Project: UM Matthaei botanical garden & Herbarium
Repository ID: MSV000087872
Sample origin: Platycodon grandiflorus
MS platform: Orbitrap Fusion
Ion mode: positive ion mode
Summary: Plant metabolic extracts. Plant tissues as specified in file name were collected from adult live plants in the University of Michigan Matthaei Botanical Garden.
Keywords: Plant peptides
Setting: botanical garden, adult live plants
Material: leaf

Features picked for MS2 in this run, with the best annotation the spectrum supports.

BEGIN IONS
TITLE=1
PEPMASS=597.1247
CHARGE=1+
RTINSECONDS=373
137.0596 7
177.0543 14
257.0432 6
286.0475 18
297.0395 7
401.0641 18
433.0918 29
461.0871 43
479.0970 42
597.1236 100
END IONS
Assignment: Ion C29H25O14+; neutral C29H24O14, RDBE 18; structure open.
Peak assignments: m/z 137.0596 C8H9O2+; m/z 177.0543 C10H9O3+; m/z 257.0432 C14H9O5+; m/z 286.0475 C15H10O6+•; m/z 297.0395 C16H9O6+; m/z 401.0641 C23H13O7+; m/z 433.0918 C24H17O8+; m/z 461.0871 C25H17O9+; m/z 479.0970 C25H19O10+; m/z 597.1236 C29H25O14+ precursor

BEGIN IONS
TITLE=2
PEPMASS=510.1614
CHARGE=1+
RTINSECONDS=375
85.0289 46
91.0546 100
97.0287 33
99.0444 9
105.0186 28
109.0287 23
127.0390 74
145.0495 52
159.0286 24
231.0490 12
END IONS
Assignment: Ion C23H28NO12+, likely [M+NH4]+ of C23H24O12; structure open. (p = 1.00).
Peak assignments: m/z 85.0289 C4H5O2+; m/z 91.0546 C7H7+; m/z 97.0287 C5H5O2+; m/z 99.0444 C5H7O2+; m/z 105.0186 C3H5O4+; m/z 109.0287 C6H5O2+; m/z 127.0390 C6H7O3+; m/z 145.0495 C6H9O4+; m/z 159.0286 C6H7O5+; m/z 231.0490 C9H11O7+

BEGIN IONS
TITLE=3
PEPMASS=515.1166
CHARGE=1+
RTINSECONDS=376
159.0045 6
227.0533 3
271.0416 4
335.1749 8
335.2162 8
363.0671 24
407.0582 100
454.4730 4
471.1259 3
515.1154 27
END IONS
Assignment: Ion C23H24NaO12+, likely [M+Na]+ of C23H24O12; structure open. (p = 0.93).
Peak assignments: m/z 159.0045 C7H4NaO3+; m/z 271.0416 C9H12NaO8+; m/z 363.0671 C15H16NaO9+; m/z 407.0582 C16H16NaO11+; m/z 515.1154 C23H24NaO12+ precursor

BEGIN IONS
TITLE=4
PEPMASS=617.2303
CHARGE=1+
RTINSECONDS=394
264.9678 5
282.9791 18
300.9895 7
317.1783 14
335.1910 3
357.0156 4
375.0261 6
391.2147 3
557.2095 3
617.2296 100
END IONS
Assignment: Formula only (level 4): C27H33FN8O6S, [M+H]+.
Peak assignments: m/z 264.9678 C5H2FN4O6S+; m/z 557.2095 C25H30FN8O4S+; m/z 617.2296 C27H34FN8O6S+ precursor

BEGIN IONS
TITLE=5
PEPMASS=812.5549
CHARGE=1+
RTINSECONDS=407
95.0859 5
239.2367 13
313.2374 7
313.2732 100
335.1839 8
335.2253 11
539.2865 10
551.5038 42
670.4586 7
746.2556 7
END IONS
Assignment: Fragments are those of a sulfoquinovosyldiacylglycerol. Mass fits SQDG 16:0_16:0, C41H78O12S, as [M+NH4]+.
Peak assignments: m/z 95.0859 C7H11+; m/z 239.2367 C16H31O+; m/z 313.2374 C18H33O4+; m/z 313.2732 C19H37O3+; m/z 335.2253 C17H35O4S+; m/z 539.2865 C25H47O10S+; m/z 551.5038 C35H67O4+; m/z 670.4586 C33H68NO10S+
